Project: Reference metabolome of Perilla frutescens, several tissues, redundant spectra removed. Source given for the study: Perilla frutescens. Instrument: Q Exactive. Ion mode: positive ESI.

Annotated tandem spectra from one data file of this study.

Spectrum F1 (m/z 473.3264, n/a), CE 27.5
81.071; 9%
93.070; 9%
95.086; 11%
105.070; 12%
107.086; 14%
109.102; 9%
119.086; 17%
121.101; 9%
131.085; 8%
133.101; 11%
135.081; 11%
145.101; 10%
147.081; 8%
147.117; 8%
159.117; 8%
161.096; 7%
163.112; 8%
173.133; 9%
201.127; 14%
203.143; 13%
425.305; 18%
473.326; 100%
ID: Likely formula C29H44O5 ([M+H]+, ion C29H45O5+).
Assigned peaks: 81.071: C6H9+; 93.070: C7H9+; 95.086: C7H11+; 105.070: C8H9+; 107.086: C8H11+; 109.102: C8H13+; 119.086: C9H11+; 121.101: C9H13+; 131.085: C10H11+; 133.101: C10H13+; 135.081: C9H11O+; 145.101: C11H13+; 147.081: C10H11O+; 147.117: C11H15+; 159.117: C12H15+; 161.096: C11H13O+; 163.112: C11H15O+; 173.133: C13H17+; 201.127: C14H17O+; 203.143: C14H19O+; 425.305: C28H41O3+; 473.326: precursor

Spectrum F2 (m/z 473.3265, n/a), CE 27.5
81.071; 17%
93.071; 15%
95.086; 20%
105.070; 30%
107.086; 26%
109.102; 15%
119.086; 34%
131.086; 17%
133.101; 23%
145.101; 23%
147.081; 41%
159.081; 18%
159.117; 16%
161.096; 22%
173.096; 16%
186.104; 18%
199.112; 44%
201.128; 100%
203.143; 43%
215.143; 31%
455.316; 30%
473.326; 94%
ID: Likely formula C29H44O5 ([M+H]+, ion C29H45O5+).
Assigned peaks: 81.071: C6H9+; 93.071: C7H9+; 95.086: C7H11+; 105.070: C8H9+; 107.086: C8H11+; 109.102: C8H13+; 119.086: C9H11+; 131.086: C10H11+; 133.101: C10H13+; 145.101: C11H13+; 147.081: C10H11O+; 159.081: C11H11O+; 159.117: C12H15+; 161.096: C11H13O+; 173.096: C12H13O+; 186.104: C13H14O+•; 199.112: C14H15O+; 201.128: C14H17O+; 203.143: C14H19O+; 215.143: C15H19O+; 455.316: C29H43O4+; 473.326: precursor

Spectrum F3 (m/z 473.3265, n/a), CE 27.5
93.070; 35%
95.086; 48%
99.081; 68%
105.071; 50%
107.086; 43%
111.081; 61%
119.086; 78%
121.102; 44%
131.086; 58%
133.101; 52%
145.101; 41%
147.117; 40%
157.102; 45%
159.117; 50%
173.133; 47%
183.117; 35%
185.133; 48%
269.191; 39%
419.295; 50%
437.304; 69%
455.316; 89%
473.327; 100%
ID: Composition C29H45O5+; not identified further.
Assigned peaks: 93.070: C7H9+; 95.086: C7H11+; 99.081: C6H11O+; 105.071: C8H9+; 107.086: C8H11+; 111.081: C7H11O+; 119.086: C9H11+; 121.102: C9H13+; 131.086: C10H11+; 133.101: C10H13+; 145.101: C11H13+; 147.117: C11H15+; 157.102: C12H13+; 159.117: C12H15+; 173.133: C13H17+; 183.117: C14H15+; 185.133: C14H17+; 269.191: C19H25O+; 419.295: C29H39O2+; 455.316: C29H43O4+; 473.327: precursor
